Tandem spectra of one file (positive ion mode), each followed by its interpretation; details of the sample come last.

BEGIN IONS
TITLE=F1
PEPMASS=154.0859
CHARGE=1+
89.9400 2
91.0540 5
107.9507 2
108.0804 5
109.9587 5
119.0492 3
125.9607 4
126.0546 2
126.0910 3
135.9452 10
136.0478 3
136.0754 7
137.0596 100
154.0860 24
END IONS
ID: The ion is C8H12NO2+. Confidence 1.00. Eluted at 6.2 min.
Peaks:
91.0540 C7H7+ loss of CH5NO2
108.0804 C7H10N+ loss of CH2O2
136.0754 C8H10NO+ loss of H2O
137.0596 C8H9O2+ loss of NH3
154.0860 C8H12NO2+ precursor

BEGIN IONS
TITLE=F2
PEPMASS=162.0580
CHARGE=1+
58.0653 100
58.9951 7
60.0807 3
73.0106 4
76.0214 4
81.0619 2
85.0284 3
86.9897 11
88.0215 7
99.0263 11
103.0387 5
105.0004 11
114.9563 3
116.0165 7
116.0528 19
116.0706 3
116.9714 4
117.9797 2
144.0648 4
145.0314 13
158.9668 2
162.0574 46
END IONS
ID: Ion C6H12NO2S+, likely [M+H]+ of C6H11NO2S; structure open. Class: Carboxylic acids and derivatives. Confidence 0.90. Eluted at 6.8 min.
Chance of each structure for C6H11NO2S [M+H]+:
CC1(C)NC(C(=O)O)CS1, p=0.36
2-ethyl-1,3-thiazolidine-4-carboxylic acid, CCC1NC(C(=O)O)CS1, p=0.16
none of these, p=0.48
Peaks:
58.0653 C3H8N+
58.9951 C2H3S+
86.9897 C3H3OS+ loss of C3H9NO
88.0215 C3H6NS+ loss of C3H6O2
99.0263 C5H7S+ loss of CH5NO2
105.0004 C3H5O2S+ loss of C3H7N
116.0165 C4H6NOS+ loss of C2H6O
116.0528 C5H10NS+ loss of CH2O2
145.0314 C6H9O2S+ loss of NH3
162.0574 C6H12NO2S+ precursor

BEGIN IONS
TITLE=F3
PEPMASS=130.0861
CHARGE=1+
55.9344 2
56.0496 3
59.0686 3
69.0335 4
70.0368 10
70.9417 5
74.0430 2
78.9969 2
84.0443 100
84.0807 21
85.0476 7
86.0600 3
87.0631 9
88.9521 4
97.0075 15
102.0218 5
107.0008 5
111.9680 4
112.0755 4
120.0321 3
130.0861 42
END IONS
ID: The ion is C6H12NO2+. Class: Carboxylic acids and derivatives. May be an in-source fragment. Confidence 1.00. Eluted at 5.9 min.
Peaks:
84.0443 C4H6NO+ loss of C2H6O
84.0807 C5H10N+ loss of CH2O2
130.0861 C6H12NO2+ precursor

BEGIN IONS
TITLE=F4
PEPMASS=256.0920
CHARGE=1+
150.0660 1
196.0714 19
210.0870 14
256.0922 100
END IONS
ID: Ion C10H14N3O5+, likely [M+H]+ of C10H13N3O5; structure open. Confidence 0.99. Eluted at 5.4 min.
Peaks:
150.0660 C7H8N3O+
196.0714 C8H10N3O3+ loss of C2H4O2
210.0870 C9H12N3O3+ loss of CH2O2
256.0922 C10H14N3O5+ precursor

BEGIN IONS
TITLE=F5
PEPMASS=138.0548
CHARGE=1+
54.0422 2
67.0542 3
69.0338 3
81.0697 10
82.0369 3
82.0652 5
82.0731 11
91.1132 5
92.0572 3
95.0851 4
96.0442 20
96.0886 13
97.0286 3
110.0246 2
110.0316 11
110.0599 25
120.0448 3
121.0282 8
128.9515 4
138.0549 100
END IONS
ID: The ion is C7H8NO2+. Confidence 0.95. Eluted at 6.5 min.
Peaks:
67.0542 C5H7+ loss of C2HNO2
69.0338 C4H5O+ loss of C3H3NO
82.0652 C5H8N+ loss of C2O2
96.0442 C5H6NO+ loss of C2H2O
97.0286 C5H5O2+ loss of C2H3N
110.0599 C6H8NO+ loss of CO
120.0448 C7H6NO+ loss of H2O
121.0282 C7H5O2+ loss of NH3
138.0549 C7H8NO2+ precursor

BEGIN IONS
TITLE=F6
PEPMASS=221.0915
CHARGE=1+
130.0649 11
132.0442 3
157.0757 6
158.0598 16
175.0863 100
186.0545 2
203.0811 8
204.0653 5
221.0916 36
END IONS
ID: Ion C11H13N2O3+, likely [M+H]+ of C11H12N2O3; structure open. Class: Indoles and derivatives. Confidence 0.97. Eluted at 6.7 min.
Chance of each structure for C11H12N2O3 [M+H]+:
Oxindolylalanine, NC(CC1C(=O)Nc2ccccc21)C(=O)O, p=0.59
O=C(O)C1CC2c3ccccc3NOC2N1, p=0.04
2-(3-amino-2-oxo-3,4-dihydro-1H-quinolin-4-yl)acetic acid, NC1C(=O)Nc2ccccc2C1CC(=O)O, p=0.04
O=C(O)C1CC2(O)c3ccccc3NC2N1, p=0.03
none of these, p=0.30
Peaks:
130.0649 C9H8N+ loss of C2H5NO3
157.0757 C10H9N2+ loss of CH2O2 + H2O
158.0598 C10H8NO+ loss of CH5NO2
175.0863 C10H11N2O+ loss of CH2O2
203.0811 C11H11N2O2+ loss of H2O
204.0653 C11H10NO3+ loss of NH3
221.0916 C11H13N2O3+ precursor

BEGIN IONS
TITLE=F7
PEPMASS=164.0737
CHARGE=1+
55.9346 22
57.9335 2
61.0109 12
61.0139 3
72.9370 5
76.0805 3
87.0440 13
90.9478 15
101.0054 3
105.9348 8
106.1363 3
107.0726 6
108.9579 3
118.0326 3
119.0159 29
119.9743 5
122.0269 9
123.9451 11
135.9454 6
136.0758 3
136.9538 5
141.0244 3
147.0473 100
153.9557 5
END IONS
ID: The ion is C6H14NO2S+. Confidence 0.99. Eluted at 6.6 min.
Peaks:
61.0109 C2H5S+
87.0440 C4H7O2+ loss of C2H7NS
119.0159 C4H7O2S+ loss of C2H7N
122.0269 C3H8NO2S+ loss of C3H6
147.0473 C6H11O2S+ loss of NH3

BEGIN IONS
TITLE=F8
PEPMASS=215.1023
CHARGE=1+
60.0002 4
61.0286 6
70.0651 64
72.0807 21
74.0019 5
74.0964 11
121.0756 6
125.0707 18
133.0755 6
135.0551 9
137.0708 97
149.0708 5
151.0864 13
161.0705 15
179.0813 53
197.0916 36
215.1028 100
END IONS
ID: Ion C9H15N2O4+, likely [M+H]+ of C9H14N2O4; structure open. Class: Diazines. Confidence 0.99. Eluted at 6.4 min.
Chance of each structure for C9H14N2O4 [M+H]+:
1-(5-methylpyrazin-2-yl)butane-1,2,3,4-tetrol, Cc1cnc(C(O)C(O)C(O)CO)cn1, p=0.21
1-(6-methylpyrazin-2-yl)butane-1,2,3,4-tetrol, Cc1cncc(C(O)C(O)C(O)CO)n1, p=0.15
1-(5-methylpyridazin-4-yl)butane-1,2,3,4-tetrol, Cc1cnncc1C(O)C(O)C(O)CO, p=0.03
Cc1nccnc1C(O)C(O)C(O)CO (in silico), p=0.03
none of these, p=0.58
Peaks:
61.0286 C2H5O2+
70.0651 C4H8N+
72.0807 C4H10N+
74.0964 C4H12N+
121.0756 C7H9N2+ loss of C2H6O4
125.0707 C6H9N2O+ loss of C3H6O3
133.0755 C8H9N2+ loss of CH6O4
135.0551 C7H7N2O+ loss of C2H8O3
137.0708 C7H9N2O+ loss of C2H6O3
149.0708 C8H9N2O+ loss of CH6O3
151.0864 C8H11N2O+ loss of CH2O2 + H2O
161.0705 C9H9N2O+ loss of 3 H2O
179.0813 C9H11N2O2+ loss of 2 H2O
197.0916 C9H13N2O3+ loss of H2O
215.1028 C9H15N2O4+ precursor

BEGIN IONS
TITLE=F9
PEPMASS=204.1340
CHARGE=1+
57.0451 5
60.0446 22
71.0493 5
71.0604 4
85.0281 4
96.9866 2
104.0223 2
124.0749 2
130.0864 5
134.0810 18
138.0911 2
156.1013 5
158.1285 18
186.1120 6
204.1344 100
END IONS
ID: Ion C8H18N3O3+, likely [M+H]+ of C8H17N3O3; structure open. Confidence 0.91. Eluted at 6.3 min.
Chance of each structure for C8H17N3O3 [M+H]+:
CN=C(NC)NCCCC(O)C(=O)O (in silico), p=0.11
none of these, p=0.89
Peaks:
57.0451 C2H5N2+
60.0446 C2H6NO+
71.0493 C4H7O+
71.0604 C3H7N2+
85.0281 C4H5O2+
124.0749 C7H10NO+ loss of CH8N2O2
130.0864 C6H12NO2+ loss of C2H6N2O
134.0810 C5H12NO3+ loss of C3H6N2
158.1285 C7H16N3O+ loss of CH2O2
204.1344 C8H18N3O3+ precursor

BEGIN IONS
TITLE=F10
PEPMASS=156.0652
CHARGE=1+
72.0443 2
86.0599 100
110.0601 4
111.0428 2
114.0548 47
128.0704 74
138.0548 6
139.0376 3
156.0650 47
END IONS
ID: The ion is C7H10NO3+. Confidence 1.00. Eluted at 5.9 min.
Peaks:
86.0599 C4H8NO+ loss of C3H2O2
110.0601 C6H8NO+ loss of CH2O2
114.0548 C5H8NO2+ loss of C2H2O
128.0704 C6H10NO2+ loss of CO
138.0548 C7H8NO2+ loss of H2O
156.0650 C7H10NO3+ precursor

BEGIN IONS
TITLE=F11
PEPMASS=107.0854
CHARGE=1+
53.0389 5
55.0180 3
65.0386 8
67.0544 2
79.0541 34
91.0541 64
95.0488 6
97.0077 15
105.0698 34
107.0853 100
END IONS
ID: The ion is C8H11+. Confidence 1.00. Eluted at 6.8 min.
Peaks:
53.0389 C4H5+ loss of C4H6
65.0386 C5H5+ loss of C3H6
79.0541 C6H7+ loss of C2H4
91.0541 C7H7+ loss of CH4
107.0853 C8H11+ precursor

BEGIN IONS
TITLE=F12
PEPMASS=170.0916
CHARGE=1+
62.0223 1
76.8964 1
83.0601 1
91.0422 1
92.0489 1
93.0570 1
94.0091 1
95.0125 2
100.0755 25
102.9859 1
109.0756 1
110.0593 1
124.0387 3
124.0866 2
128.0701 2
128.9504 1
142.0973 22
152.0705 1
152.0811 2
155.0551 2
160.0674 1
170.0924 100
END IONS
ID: Ion C7H12N3O2+, likely [M+H]+ of C7H11N3O2; structure open. Confidence 0.95. Eluted at 5.9 min.
Peaks:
92.0489 C6H6N+ loss of CH6N2O2
95.0125 C5H3O2+ loss of C2H9N3
100.0755 C5H10NO+ loss of C2H2N2O
124.0387 C6H6NO2+ loss of CH6N2
124.0866 C6H10N3+ loss of CH2O2
128.0701 C6H10NO2+ loss of CH2N2
142.0973 C6H12N3O+ loss of CO
152.0811 C7H10N3O+ loss of H2O
170.0924 C7H12N3O2+ precursor

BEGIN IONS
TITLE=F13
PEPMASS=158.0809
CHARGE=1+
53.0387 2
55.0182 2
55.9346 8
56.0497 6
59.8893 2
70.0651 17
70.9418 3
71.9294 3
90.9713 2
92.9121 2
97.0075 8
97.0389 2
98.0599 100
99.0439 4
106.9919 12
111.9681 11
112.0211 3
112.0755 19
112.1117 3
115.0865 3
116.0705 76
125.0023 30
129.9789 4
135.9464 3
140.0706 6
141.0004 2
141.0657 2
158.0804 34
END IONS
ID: The ion is C7H12NO3+. Confidence 1.00. Eluted at 5.5 min.
Chance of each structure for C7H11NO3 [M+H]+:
N-acetylproline, CC(=O)N1CCCC1C(=O)O, p=0.16
1-acetylpyrrolidine-3-carboxylic acid, CC(=O)N1CCC(C(=O)O)C1, p=0.05
none of these, p=0.79
Peaks:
56.0497 C3H6N+
70.0651 C4H8N+ loss of C3H4O3
98.0599 C5H8NO+ loss of C2H4O2
112.0755 C6H10NO+ loss of CH2O2
116.0705 C5H10NO2+ loss of C2H2O
140.0706 C7H10NO2+ loss of H2O
158.0804 C7H12NO3+ precursor

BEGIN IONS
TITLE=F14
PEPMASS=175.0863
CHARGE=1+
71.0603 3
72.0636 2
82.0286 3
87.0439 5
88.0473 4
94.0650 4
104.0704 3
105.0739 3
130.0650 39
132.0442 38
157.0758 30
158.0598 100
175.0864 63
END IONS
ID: The ion is C10H11N2O+. May be an in-source fragment. Confidence 1.00. Eluted at 6.7 min.
Peaks:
94.0650 C6H8N+ loss of C4H3NO
130.0650 C9H8N+ loss of CH3NO
132.0442 C8H6NO+ loss of C2H5N
157.0758 C10H9N2+ loss of H2O
158.0598 C10H8NO+ loss of NH3
175.0864 C10H11N2O+ precursor

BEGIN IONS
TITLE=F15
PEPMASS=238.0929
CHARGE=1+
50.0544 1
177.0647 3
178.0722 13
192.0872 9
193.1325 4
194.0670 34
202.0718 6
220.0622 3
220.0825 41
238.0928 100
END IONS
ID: Putatively Biopterin (C9H11N5O3, [M+H]+): CC(O)C(O)c1cnc2[nH]c(N)nc(=O)c2n1. Class: Pteridines and derivatives. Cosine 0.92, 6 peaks. Eluted at 5.8 min.
Peaks:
178.0722 C7H8N5O+ loss of C2H4O2
192.0872 C8H10N5O+ loss of CH2O2
194.0670 C7H8N5O2+ loss of C2H4O
202.0718 C9H8N5O+ loss of 2 H2O
220.0825 C9H10N5O2+ loss of H2O
238.0928 C9H12N5O3+ precursor

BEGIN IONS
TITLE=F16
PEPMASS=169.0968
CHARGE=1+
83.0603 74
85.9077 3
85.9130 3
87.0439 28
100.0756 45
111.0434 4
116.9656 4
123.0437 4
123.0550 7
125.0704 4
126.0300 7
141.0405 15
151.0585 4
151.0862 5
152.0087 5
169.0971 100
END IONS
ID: The ion is C8H13N2O2+. Confidence 1.00. Eluted at 5.8 min.
Peaks:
83.0603 C4H7N2+ loss of C4H6O2
87.0439 C4H7O2+ loss of C4H6N2
100.0756 C5H10NO+ loss of C3H3NO
111.0434 C6H7O2+ loss of C2H6N2
123.0437 C7H7O2+ loss of CH6N2
123.0550 C6H7N2O+ loss of C2H6O
125.0704 C6H9N2O+ loss of C2H4O
151.0862 C8H11N2O+ loss of H2O
169.0971 C8H13N2O2+ precursor

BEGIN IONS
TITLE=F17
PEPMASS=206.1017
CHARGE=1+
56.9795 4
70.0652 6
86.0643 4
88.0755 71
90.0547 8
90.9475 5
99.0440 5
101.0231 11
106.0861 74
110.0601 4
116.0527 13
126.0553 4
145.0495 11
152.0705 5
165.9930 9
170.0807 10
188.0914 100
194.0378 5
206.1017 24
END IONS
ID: Ion C8H16NO5+, likely [M+H]+ of C8H15NO5; structure open. Confidence 0.99. Eluted at 5.5 min.
Chance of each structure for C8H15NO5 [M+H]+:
4-[bis(2-hydroxyethyl)amino]-4-oxobutanoic acid, O=C(O)CCC(=O)N(CCO)CCO, p=0.30
O=C(O)CCC(=O)OCCNCCO (in silico), p=0.06
none of these, p=0.64
Peaks:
70.0652 C4H8N+
88.0755 C4H10NO+
90.0547 C3H8NO2+
99.0440 C5H7O2+
101.0231 C4H5O3+
106.0861 C4H12NO2+
126.0553 C6H8NO2+ loss of C2H8O3
145.0495 C6H9O4+ loss of C2H7NO
152.0705 C8H10NO2+ loss of 3 H2O
170.0807 C8H12NO3+ loss of 2 H2O
188.0914 C8H14NO4+ loss of H2O
206.1017 C8H16NO5+ precursor

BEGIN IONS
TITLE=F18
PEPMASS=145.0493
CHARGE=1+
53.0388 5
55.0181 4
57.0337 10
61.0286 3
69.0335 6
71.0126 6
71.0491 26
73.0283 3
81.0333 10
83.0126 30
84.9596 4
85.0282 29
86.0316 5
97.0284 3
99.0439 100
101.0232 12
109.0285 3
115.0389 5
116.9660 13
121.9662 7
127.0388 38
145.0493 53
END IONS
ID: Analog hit: Monomethyl glutaric acid | COC(=O)CCCC(=O)O | [M+H-H2O]+ | delta +15.9949 | +O. Ion formula C6H9O4+. The scaffold is a hypothesis. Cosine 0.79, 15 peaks. Eluted at 5.4 min.
Peaks:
53.0388 C4H5+ loss of C2H4O4
55.0181 C3H3O+ loss of C3H6O3
57.0337 C3H5O+ loss of C3H4O3
61.0286 C2H5O2+ loss of C4H4O2
69.0335 C4H5O+ loss of C2H4O3
71.0126 C3H3O2+ loss of C3H6O2
71.0491 C4H7O+ loss of C2H2O3
73.0283 C3H5O2+ loss of C3H4O2
81.0333 C5H5O+ loss of CH2O2 + H2O
85.0282 C4H5O2+ loss of C2H4O2
97.0284 C5H5O2+ loss of CH4O2
99.0439 C5H7O2+ loss of CH2O2
101.0232 C4H5O3+ loss of C2H4O
115.0389 C5H7O3+ loss of CH2O
127.0388 C6H7O3+ loss of H2O
145.0493 C6H9O4+ precursor

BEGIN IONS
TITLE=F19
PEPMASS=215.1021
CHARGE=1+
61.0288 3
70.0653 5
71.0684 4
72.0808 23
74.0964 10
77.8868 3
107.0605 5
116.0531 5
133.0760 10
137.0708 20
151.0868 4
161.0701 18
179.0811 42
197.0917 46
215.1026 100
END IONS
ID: Ion C9H15N2O4+, likely [M+H]+ of C9H14N2O4; structure open. Class: Diazines. Confidence 0.98. Eluted at 5.5 min.
Chance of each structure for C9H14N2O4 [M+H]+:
1-(5-methylpyrazin-2-yl)butane-1,2,3,4-tetrol, Cc1cnc(C(O)C(O)C(O)CO)cn1, p=0.08
1-(6-methylpyrazin-2-yl)butane-1,2,3,4-tetrol, Cc1cncc(C(O)C(O)C(O)CO)n1, p=0.07
OCc1nccnc1CC(O)C(O)CO (in silico), p=0.04
none of these, p=0.81
Peaks:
61.0288 C2H5O2+
70.0653 C4H8N+
72.0808 C4H10N+
74.0964 C4H12N+
107.0605 C6H7N2+
133.0760 C8H9N2+ loss of CH6O4
137.0708 C7H9N2O+ loss of C2H6O3
151.0868 C8H11N2O+ loss of CH2O2 + H2O
161.0701 C9H9N2O+ loss of 3 H2O
179.0811 C9H11N2O2+ loss of 2 H2O
197.0917 C9H13N2O3+ loss of H2O
215.1026 C9H15N2O4+ precursor

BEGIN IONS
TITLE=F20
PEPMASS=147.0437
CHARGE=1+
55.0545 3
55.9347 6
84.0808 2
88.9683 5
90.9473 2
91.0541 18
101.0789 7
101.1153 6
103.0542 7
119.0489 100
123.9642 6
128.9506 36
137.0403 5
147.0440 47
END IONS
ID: The ion is C9H7O2+. May be an in-source fragment. Confidence 1.00. Eluted at 5.3 min.
Peaks:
91.0541 C7H7+ loss of C2O2
103.0542 C8H7+ loss of CO2
119.0489 C8H7O+ loss of CO
147.0440 C9H7O2+ precursor

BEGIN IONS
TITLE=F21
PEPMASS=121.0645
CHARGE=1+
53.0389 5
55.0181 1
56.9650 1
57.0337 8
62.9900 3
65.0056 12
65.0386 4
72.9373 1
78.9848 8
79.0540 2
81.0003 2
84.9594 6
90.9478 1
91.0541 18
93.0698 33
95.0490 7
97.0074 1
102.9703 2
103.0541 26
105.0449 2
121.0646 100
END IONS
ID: The ion is C8H9O+. Confidence 1.00. Eluted at 5.6 min.
Peaks:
53.0389 C4H5+ loss of C4H4O
55.0181 C3H3O+ loss of C5H6
57.0337 C3H5O+ loss of C5H4
65.0386 C5H5+ loss of C3H4O
79.0540 C6H7+ loss of C2H2O
91.0541 C7H7+ loss of CH2O
93.0698 C7H9+ loss of CO
95.0490 C6H7O+ loss of C2H2
103.0541 C8H7+ loss of H2O
121.0646 C8H9O+ precursor

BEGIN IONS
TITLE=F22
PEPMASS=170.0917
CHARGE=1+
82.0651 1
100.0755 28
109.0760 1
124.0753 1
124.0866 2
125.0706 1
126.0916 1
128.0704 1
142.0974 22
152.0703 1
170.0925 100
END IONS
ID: Ion C7H12N3O2+, likely [M+H]+ of C7H11N3O2; structure open. Confidence 0.98. Eluted at 5.2 min.
Peaks:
100.0755 C5H10NO+ loss of C2H2N2O
124.0866 C6H10N3+ loss of CH2O2
128.0704 C6H10NO2+ loss of CH2N2
142.0974 C6H12N3O+ loss of CO
170.0925 C7H12N3O2+ precursor

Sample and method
Organism: Homo sapiens
This injection: method: LC-MS/MS positive, data-dependent MS2 setting IE2; material: urine; treatment: nonsmokers
Data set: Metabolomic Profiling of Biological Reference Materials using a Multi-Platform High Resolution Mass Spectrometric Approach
